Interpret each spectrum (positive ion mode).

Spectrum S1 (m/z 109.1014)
51.0238:2;53.0031:1;53.0395:30 <C4H5+ (loss of C4H8)>;55.0187:3;55.0551:12 <C4H7+ (loss of C4H6)>;65.0394:8 <C5H5+ (loss of C3H8)>;66.0471:1;67.0550:100 <C5H7+ (loss of C3H6)>;68.0502:9;68.0582:2;69.0455:3;69.0707:7 <C5H9+ (loss of C3H4)>;70.9204:2;79.0549:21 <C6H7+ (loss of C2H6)>;80.0500:1;80.0626:1;81.0341:43;81.0705:33 <C6H9+ (loss of C2H4)>;82.0375:1;82.0657:5;91.0548:6;92.0500:2;94.0419:5;94.0782:2;95.0495:1;107.0496:2;107.0859:3;109.1015:27 <C8H13+ precursor>
ID: The ion is C8H13+. Estimated probability 1.00.

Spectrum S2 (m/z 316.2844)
55.0551:7 <C4H7+>;56.0503:3 <C3H6N+>;56.9655:2;67.0551:15 <C5H7+>;69.0707:4 <C5H9+>;69.9788:3;70.0659:8 <C4H8N+>;71.0499:2 <C4H7O+>;72.0814:2 <C4H10N+>;74.0607:4 <C3H8NO+>;79.0550:6 <C6H7+>;81.0706:17 <C6H9+>;83.0860:2 <C6H11+>;84.0813:4 <C5H10N+>;85.0289:2 <C4H5O2+>;91.0549:3 <C7H7+>;93.0704:6 <C7H9+>;95.0861:10 <C7H11+>;96.0814:3 <C6H10N+>;98.0968:5 <C6H12N+>;105.0702:2 <C8H9+>;107.0859:4 <C8H11+>;109.1016:4 <C8H13+>;121.1015:2 <C9H13+>;262.2531:8 <C18H32N+ (loss of 3 H2O)>;280.2636:35 <C18H34NO+ (loss of 2 H2O)>;298.2737:22;316.2845:100 <C18H38NO3+ precursor>
ID: C18H38NO3+; most likely C18H37NO3 as [M+H]+. No structure assigned. Estimated probability 0.95.

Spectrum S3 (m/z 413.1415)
56.0503:1;69.9210:2;70.0658:1;74.0607:2 <C3H8NO+>;102.0554:1 <C4H8NO2+>;119.0356:2 <C5H3N4+>;120.0658:8 <C4H10NO3+ (*NC(C(=O)O)C(C)O)>;136.0618:100;137.0457:2;142.0865:1;162.0411:59;163.0399:2 <C9H7O3+>;221.0640:1;268.1040:1;281.0992:48;413.1430:3 <C15H21N6O8+ precursor>
ID: Neutral formula C15H20N6O8 ([M+H]+); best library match N6-Threonylcarbamoyladenosine, SMILES CC(O)C(NC(=O)Nc1ncnc2c1ncn2C1OC(CO)C(O)C1O)C(=O)O. No standard was run, so an isomer is possible. Belongs to Nucleosides, nucleotides, and analogues > Purine nucleosides. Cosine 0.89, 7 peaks.

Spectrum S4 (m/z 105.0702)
50.0159:1;51.0236:3;53.0394:20 <C4H5+ (loss of C4H4)>;60.0814:1;61.0849:2;65.0393:3 <C5H5+ (loss of C3H4)>;72.9373:1;77.0393:4 <C6H5+ (loss of C2H4)>;79.0549:76 <C6H7+ (loss of C2H2)>;80.0583:1;81.0343:1;87.0081:7;95.0496:46;96.0446:1;96.0526:1;103.0546:45;105.0702:100 <C8H9+ precursor>
ID: The ion is C8H9+. Estimated probability 1.00.

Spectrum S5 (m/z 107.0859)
53.0394:4;55.0186:1;65.0394:18 <C5H5+ (loss of C3H6)>;67.0551:2;79.0549:20 <C6H7+ (loss of C2H4)>;80.0502:2;91.0548:100 <C7H7+ (loss of CH4)>;92.0579:2;92.0626:3;95.0496:9;105.0453:1;105.0703:27;107.0859:18 <C8H11+ precursor>
ID: The ion is C8H11+. Estimated probability 1.00.
Ranked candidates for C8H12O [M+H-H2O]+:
- 0.07 2,5-dimethylcyclohexa-2,4-dien-1-ol, CC1=CC=C(C)C(O)C1
- 0.06 1,5-dimethylcyclohexa-2,4-dien-1-ol, CC1=CC=CC(C)(O)C1
- 0.05 1,4-dimethylcyclohexa-2,4-dien-1-ol, CC1=CCC(C)(O)C=C1
- 0.82 none of these

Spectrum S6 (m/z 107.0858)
53.0394:4;65.0394:17 <C5H5+ (loss of C3H6)>;67.0425:1;67.0550:3;79.0549:22 <C6H7+ (loss of C2H4)>;80.0501:3;91.0548:100 <C7H7+ (loss of CH4)>;92.0573:2;92.0631:3;95.0497:9;105.0453:2;105.0703:25;107.0859:19 <C8H11+ precursor>
ID: The ion is C8H11+. Estimated probability 1.00.
Ranked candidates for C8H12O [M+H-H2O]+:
- 0.07 2,5-dimethylcyclohexa-2,4-dien-1-ol, CC1=CC=C(C)C(O)C1
- 0.06 1,5-dimethylcyclohexa-2,4-dien-1-ol, CC1=CC=CC(C)(O)C1
- 0.05 1,4-dimethylcyclohexa-2,4-dien-1-ol, CC1=CCC(C)(O)C=C1
- 0.82 none of these

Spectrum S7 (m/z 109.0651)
51.0239:1;53.0395:21 <C4H5+ (loss of C3H4O)>;55.0187:7 <C3H3O+ (loss of C4H6)>;55.0551:13 <C4H7+ (loss of C3H2O)>;65.0394:13 <C5H5+ (loss of C2H4O)>;66.0472:2;67.0550:94 <C5H7+ (loss of C2H2O)>;68.0502:8;68.0584:1;69.0344:1;69.0707:7;79.0549:67 <C6H7+ (loss of CH2O)>;80.0502:1;80.0582:1;81.0342:21 <C5H5O+ (loss of C2H4)>;81.0705:73 <C6H9+ (loss of CO)>;82.0657:6;91.0548:18 <C7H7+ (loss of H2O)>;92.0500:1;94.0418:10 <C6H6O+•>;94.0781:1;95.0497:3;107.0494:2;107.0860:3;109.0651:100 <C7H9O+ precursor>
ID: The ion is C7H9O+. Estimated probability 1.00.

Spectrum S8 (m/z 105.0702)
50.0159:1;51.0237:3 <C4H3+ (loss of C4H6)>;53.0395:18 <C4H5+ (loss of C4H4)>;57.0347:1;64.9553:1;65.0394:6 <C5H5+ (loss of C3H4)>;77.0394:5 <C6H5+ (loss of C2H4)>;78.0345:1;79.0549:64 <C6H7+ (loss of C2H2)>;81.0341:2;95.0496:37;96.0448:2;96.0529:1;96.1211:1;103.0546:42;105.0703:100 <C8H9+ precursor>
ID: The ion is C8H9+. Estimated probability 1.00.

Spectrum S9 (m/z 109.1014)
51.0238:1;53.0394:17 <C4H5+ (loss of C4H8)>;55.0187:3;55.0551:11 <C4H7+ (loss of C4H6)>;65.0394:9 <C5H5+ (loss of C3H8)>;66.0471:2;67.0550:100 <C5H7+ (loss of C3H6)>;68.0502:7;68.0582:2;69.0706:8 <C5H9+ (loss of C3H4)>;79.0549:38 <C6H7+ (loss of C2H6)>;80.0582:1;80.0628:1;81.0341:20;81.0705:49 <C6H9+ (loss of C2H4)>;82.0658:6;82.0739:2;91.0548:8;92.0501:2;94.0418:3;94.0782:1;95.0496:2;107.0495:1;107.0859:4;109.1015:38 <C8H13+ precursor>
ID: The ion is C8H13+. Estimated probability 1.00.

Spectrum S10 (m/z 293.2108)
55.0551:26 <C4H7+>;67.0550:31 <C5H7+>;69.0708:38 <C5H9+>;79.0549:66 <C6H7+>;81.0705:33 <C6H9+>;83.0497:12 <C5H7O+>;91.0548:33 <C7H7+>;93.0705:42 <C7H9+>;95.0497:20 <C6H7O+>;95.0859:29 <C7H11+>;97.0652:10 <C6H9O+>;105.0702:41 <C8H9+>;107.0495:62 <C7H7O+>;107.0859:38 <C8H11+>;109.0653:9 <C7H9O+>;117.0699:11 <C9H9+>;119.0859:32 <C9H11+>;121.1011:26 <C9H13+>;131.0858:13 <C10H11+>;133.1013:32 <C10H13+>;135.0807:39 <C9H11O+>;139.1119:14 <C9H15O+>;145.1009:10 <C11H13+>;147.1172:13 <C11H15+>;149.0956:10 <C10H13O+>;247.2061:10 <C17H27O+ (loss of CH2O2)>;275.2006:100 <C18H27O2+ (loss of H2O)>;293.2073:13
ID: The ion is C18H29O3+. Class: Fatty Acyls. Estimated probability 0.99.

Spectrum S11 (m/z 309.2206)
55.0551:22 <C4H7+>;67.0549:49 <C5H7+>;69.0706:33 <C5H9+>;79.0548:42 <C6H7+>;81.0706:63 <C6H9+>;91.0548:54 <C7H7+>;93.0704:69 <C7H9+>;95.0496:54 <C6H7O+>;95.0860:60 <C7H11+>;97.0651:23 <C6H9O+>;105.0703:94 <C8H9+>;107.0858:44 <C8H11+>;109.0649:18 <C7H9O+>;109.1017:38 <C8H13+>;117.0702:22 <C9H9+>;119.0858:63 <C9H11+>;121.1013:100 <C9H13+>;131.0859:29 <C10H11+>;133.1011:43 <C10H13+>;135.1169:17 <C10H15+>;142.0774:16 <C11H10+•>;143.0856:38 <C11H11+>;145.1010:56 <C11H13+>;157.1012:38 <C12H13+>;159.1169:39 <C12H15+>;169.1014:23 <C13H13+>;183.1165:20 <C14H15+>;309.2206:96 <C22H29O+ precursor>
ID: The ion is C22H29O+. Estimated probability 0.97.
Ranked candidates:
- 0.19 CC(C=CC=C(C)C=CC1C(C)=CC(O)CC1(C)C)=CC=CC=O as [M+H-H2O]+
- 0.11 CC(C=CC=C(C)C=CC=CC1=C(C)C=CCC1(C)C)=CC=O as [M+H]+
- 0.04 2,6,11,15-tetramethyloctadeca-2,4,6,8,10,12,14,16-octaenal, CC=CC(C)=CC=CC(C)=CC=CC=C(C)C=CC=C(C)C=O as [M+H]+
- 0.66 none of these

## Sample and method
Acquired on: Q Exactive Orbitrap
